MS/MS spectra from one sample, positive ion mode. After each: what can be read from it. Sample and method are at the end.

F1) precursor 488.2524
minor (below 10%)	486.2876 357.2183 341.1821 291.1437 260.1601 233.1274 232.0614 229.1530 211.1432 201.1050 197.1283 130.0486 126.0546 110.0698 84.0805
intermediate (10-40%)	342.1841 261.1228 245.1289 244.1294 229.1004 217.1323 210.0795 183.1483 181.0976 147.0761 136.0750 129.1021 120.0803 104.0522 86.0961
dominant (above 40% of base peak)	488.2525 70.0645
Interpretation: Likely formula C21H37N5O6S ([M+H]+, ion C21H38N5O6S+). RT 106 s.
Ranked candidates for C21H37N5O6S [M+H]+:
CCC(C)C(NC(=O)C1CCCN1C(=O)C(N)CCSC)C(=O)NC(CCC(N)=O)C(=O)O (in silico) 9%
CSCCC(N)C(=O)N1CCCC1C(=O)NC(CC(C)C)C(=O)NC(CCC(N)=O)C(=O)O (in silico) 3%
other 88%
Peak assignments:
m/z 70.0645 C4H8N+
m/z 84.0805 C5H10N+
m/z 86.0961 C5H12N+
m/z 104.0522 C4H10NS+
m/z 126.0546 C6H8NO2+
m/z 129.1021 C6H13N2O+
m/z 136.0750 C8H10NO+
m/z 147.0761 C5H11N2O3+
m/z 181.0976 C9H13N2O2+
m/z 197.1283 C10H17N2O2+
m/z 201.1050 C9H17N2OS+
m/z 217.1323 C13H17N2O+
m/z 233.1274 C13H17N2O2+
m/z 244.1294 C10H18N3O4+
m/z 245.1289 C14H17N2O2+
m/z 260.1601 C11H22N3O4+
m/z 261.1228 C14H17N2O3+
m/z 291.1437 C14H19N4O3+
m/z 341.1821 C15H25N4O5+
m/z 342.1841 C16H28N3O3S+
m/z 488.2525 C21H38N5O6S+ precursor

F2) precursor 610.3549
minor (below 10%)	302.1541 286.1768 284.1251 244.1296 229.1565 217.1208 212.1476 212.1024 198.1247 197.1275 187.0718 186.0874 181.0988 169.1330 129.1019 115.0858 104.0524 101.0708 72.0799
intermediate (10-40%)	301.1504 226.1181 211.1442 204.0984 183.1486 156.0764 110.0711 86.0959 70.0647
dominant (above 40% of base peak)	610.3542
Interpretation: The ion is C28H48N7O8+. RT 232 s.
Peak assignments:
m/z 70.0647 C4H8N+
m/z 72.0799 C4H10N+
m/z 86.0959 C5H12N+
m/z 101.0708 C4H9N2O+
m/z 110.0711 C5H8N3+
m/z 115.0858 C5H11N2O+
m/z 129.1019 C6H13N2O+
m/z 156.0764 C6H10N3O2+
m/z 169.1330 C9H17N2O+
m/z 186.0874 C7H12N3O3+
m/z 197.1275 C10H17N2O2+
m/z 204.0984 C8H10N7+
m/z 212.1024 C9H14N3O3+
m/z 226.1181 C10H16N3O3+
m/z 284.1251 C13H14N7O+
m/z 286.1768 C14H20N7+
m/z 301.1504 C12H21N4O5+
m/z 610.3542 C28H48N7O8+ precursor

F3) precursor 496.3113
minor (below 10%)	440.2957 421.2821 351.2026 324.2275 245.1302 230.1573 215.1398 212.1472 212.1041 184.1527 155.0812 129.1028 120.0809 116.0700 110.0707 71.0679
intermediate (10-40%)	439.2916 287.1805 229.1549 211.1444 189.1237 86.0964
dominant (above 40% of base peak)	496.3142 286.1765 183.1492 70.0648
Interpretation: Likely formula C24H41N5O6 ([M+H]+, ion C24H42N5O6+). RT 265 s.
Peak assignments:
m/z 70.0648 C4H8N+
m/z 86.0964 C5H12N+
m/z 110.0707 C5H8N3+
m/z 116.0700 C5H10NO2+
m/z 129.1028 C6H13N2O+
m/z 189.1237 C8H17N2O3+
m/z 496.3142 C24H42N5O6+ precursor

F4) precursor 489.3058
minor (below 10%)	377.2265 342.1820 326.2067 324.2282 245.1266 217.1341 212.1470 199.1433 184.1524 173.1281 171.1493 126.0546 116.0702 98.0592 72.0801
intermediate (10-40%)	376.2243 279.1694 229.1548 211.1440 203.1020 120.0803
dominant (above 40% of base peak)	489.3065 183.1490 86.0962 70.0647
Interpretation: Likely formula C26H40N4O5 ([M+H]+, ion C26H41N4O5+). RT 342 s.
Ranked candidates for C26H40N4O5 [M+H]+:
CCC(C)C(NC(=O)C(NC(=O)C1CCCN1C(=O)C(N)Cc1ccccc1)C(C)CC)C(=O)O (in silico) 8%
CCC(C)C(NC(=O)C1CCCN1C(=O)C(N)Cc1ccccc1)C(=O)NC(CC(C)C)C(=O)O (in silico) 4%
CCC(C)C(NC(=O)C(CC(C)C)NC(=O)C1CCCN1C(=O)C(N)Cc1ccccc1)C(=O)O (in silico) 3%
other 85%
Peak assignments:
m/z 70.0647 C4H8N+
m/z 72.0801 C4H10N+
m/z 86.0962 C5H12N+
m/z 98.0592 C5H8NO+
m/z 116.0702 C5H10NO2+
m/z 126.0546 C6H8NO2+
m/z 171.1493 C9H19N2O+
m/z 173.1281 C8H17N2O2+
m/z 199.1433 C10H19N2O2+
m/z 203.1020 C8H15N2O4+
m/z 279.1694 C15H23N2O3+
m/z 324.2282 C17H30N3O3+
m/z 326.2067 C16H28N3O4+
m/z 489.3065 C26H41N4O5+ precursor

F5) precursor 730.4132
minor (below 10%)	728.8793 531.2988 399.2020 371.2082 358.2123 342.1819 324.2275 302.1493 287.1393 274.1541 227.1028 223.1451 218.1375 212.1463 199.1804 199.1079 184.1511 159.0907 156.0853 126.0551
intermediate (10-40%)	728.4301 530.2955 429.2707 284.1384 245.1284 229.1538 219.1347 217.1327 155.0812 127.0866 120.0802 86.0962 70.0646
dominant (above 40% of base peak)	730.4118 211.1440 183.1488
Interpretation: Likely formula C36H55N7O9 ([M+H]+, ion C36H56N7O9+). RT 352 s.
Peak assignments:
m/z 70.0646 C4H8N+
m/z 86.0962 C5H12N+
m/z 126.0551 C6H8NO2+
m/z 127.0866 C6H11N2O+
m/z 155.0812 C7H11N2O2+
m/z 159.0907 C10H11N2+
m/z 199.1079 C9H15N2O3+
m/z 199.1804 C11H23N2O+
m/z 217.1327 C13H17N2O+
m/z 219.1347 C10H15N6+
m/z 245.1284 C14H17N2O2+
m/z 274.1541 C15H20N3O2+
m/z 284.1384 C16H18N3O2+
m/z 287.1393 C16H19N2O3+
m/z 302.1493 C16H20N3O3+
m/z 324.2275 C17H30N3O3+
m/z 358.2123 C20H28N3O3+
m/z 429.2707 C20H37N4O6+
m/z 530.2955 C27H40N5O6+
m/z 730.4118 C36H56N7O9+ precursor

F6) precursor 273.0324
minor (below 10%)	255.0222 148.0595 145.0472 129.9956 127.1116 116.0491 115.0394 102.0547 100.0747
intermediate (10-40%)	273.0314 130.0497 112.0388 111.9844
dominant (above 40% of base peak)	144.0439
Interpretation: The ion is C13H9N2O3S+. RT 424 s.
Peak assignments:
m/z 111.9844 C4H2NOS+
m/z 116.0491 C8H6N+
m/z 129.9956 C4H4NO2S+
m/z 144.0439 C9H6NO+
m/z 255.0222 C13H7N2O2S+
m/z 273.0314 C13H9N2O3S+ precursor

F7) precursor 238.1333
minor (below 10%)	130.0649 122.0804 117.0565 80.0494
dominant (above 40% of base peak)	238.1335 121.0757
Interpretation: Likely formula C15H15N3 ([M+H]+, ion C15H16N3+). RT 442 s.
Peak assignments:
m/z 80.0494 C5H6N+
m/z 121.0757 C7H9N2+
m/z 130.0649 C9H8N+
m/z 238.1335 C15H16N3+ precursor

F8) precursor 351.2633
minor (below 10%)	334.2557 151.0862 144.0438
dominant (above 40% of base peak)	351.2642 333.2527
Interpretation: The ion is C20H35N2O3+. RT 503 s.
Peak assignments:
m/z 144.0438 C9H6NO+
m/z 151.0862 C8H11N2O+
m/z 333.2527 C20H33N2O2+
m/z 351.2642 C20H35N2O3+ precursor

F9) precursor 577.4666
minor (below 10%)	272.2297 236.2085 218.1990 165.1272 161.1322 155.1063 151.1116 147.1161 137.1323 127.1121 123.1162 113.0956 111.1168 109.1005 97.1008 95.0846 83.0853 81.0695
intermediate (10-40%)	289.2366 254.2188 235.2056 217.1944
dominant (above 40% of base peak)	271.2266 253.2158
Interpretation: The ion is C32H65O8+. RT 553 s.
Peak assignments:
m/z 83.0853 C6H11+
m/z 95.0846 C7H11+
m/z 97.1008 C7H13+
m/z 109.1005 C8H13+
m/z 111.1168 C8H15+
m/z 113.0956 C7H13O+
m/z 155.1063 C9H15O2+
m/z 161.1322 C12H17+
m/z 217.1944 C16H25+
m/z 235.2056 C16H27O+
m/z 253.2158 C16H29O2+
m/z 271.2266 C16H31O3+
m/z 289.2366 C16H33O4+

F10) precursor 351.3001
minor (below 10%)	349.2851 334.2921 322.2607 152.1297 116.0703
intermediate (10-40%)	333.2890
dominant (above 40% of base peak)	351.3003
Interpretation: Likely formula C21H38N2O2 ([M+H]+, ion C21H39N2O2+). RT 556 s.
Peak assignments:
m/z 116.0703 C5H10NO2+
m/z 322.2607 C19H34N2O2+•
m/z 333.2890 C21H37N2O+
m/z 351.3003 C21H39N2O2+ precursor

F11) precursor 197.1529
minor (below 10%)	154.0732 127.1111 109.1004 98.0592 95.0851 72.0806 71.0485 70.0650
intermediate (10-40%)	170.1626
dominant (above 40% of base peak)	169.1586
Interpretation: The ion is C12H21O2+. RT 571 s.
Ranked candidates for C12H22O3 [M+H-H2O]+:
5-oxododecanoic Acid, CCCCCCCC(=O)CCCC(=O)O 18%
other 82%
Peak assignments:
m/z 71.0485 C4H7O+
m/z 95.0851 C7H11+
m/z 109.1004 C8H13+
m/z 127.1111 C8H15O+
m/z 169.1586 C11H21O+

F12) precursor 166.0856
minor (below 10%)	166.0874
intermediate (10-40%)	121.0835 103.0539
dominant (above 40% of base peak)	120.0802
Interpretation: Likely formula C9H11NO2 ([M+H]+, ion C9H12NO2+). RT 682 s.
Ranked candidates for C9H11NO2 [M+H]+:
Phenylalanine, NC(Cc1ccccc1)C(=O)O 41%
other 59%
Peak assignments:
m/z 103.0539 C8H7+
m/z 166.0874 C9H12NO2+ precursor

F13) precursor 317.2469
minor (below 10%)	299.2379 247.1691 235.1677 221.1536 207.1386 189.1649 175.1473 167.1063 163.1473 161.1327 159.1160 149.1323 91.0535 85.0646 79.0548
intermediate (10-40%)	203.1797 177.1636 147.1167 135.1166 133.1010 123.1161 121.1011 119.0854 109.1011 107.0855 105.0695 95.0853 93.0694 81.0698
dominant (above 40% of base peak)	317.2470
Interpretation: The ion is C21H33O2+. RT 740 s.
Peak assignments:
m/z 79.0548 C6H7+
m/z 81.0698 C6H9+
m/z 85.0646 C5H9O+
m/z 91.0535 C7H7+
m/z 93.0694 C7H9+
m/z 95.0853 C7H11+
m/z 105.0695 C8H9+
m/z 107.0855 C8H11+
m/z 109.1011 C8H13+
m/z 119.0854 C9H11+
m/z 121.1011 C9H13+
m/z 123.1161 C9H15+
m/z 133.1010 C10H13+
m/z 135.1166 C10H15+
m/z 147.1167 C11H15+
m/z 149.1323 C11H17+
m/z 159.1160 C12H15+
m/z 161.1327 C12H17+
m/z 163.1473 C12H19+
m/z 167.1063 C10H15O2+
m/z 175.1473 C13H19+
m/z 177.1636 C13H21+
m/z 203.1797 C15H23+
m/z 221.1536 C14H21O2+
m/z 235.1677 C15H23O2+
m/z 247.1691 C16H23O2+
m/z 317.2470 C21H33O2+ precursor

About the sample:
Source: Burkholderia
Acquired on: impact
Extract: solid-phase extraction
Strain: Burkholderia thailandensis E264
Medium: LB
Time: 24 h
Data set: Burkholderia trimethoprim LB
Keywords: Burkholderia, Trimethoprim
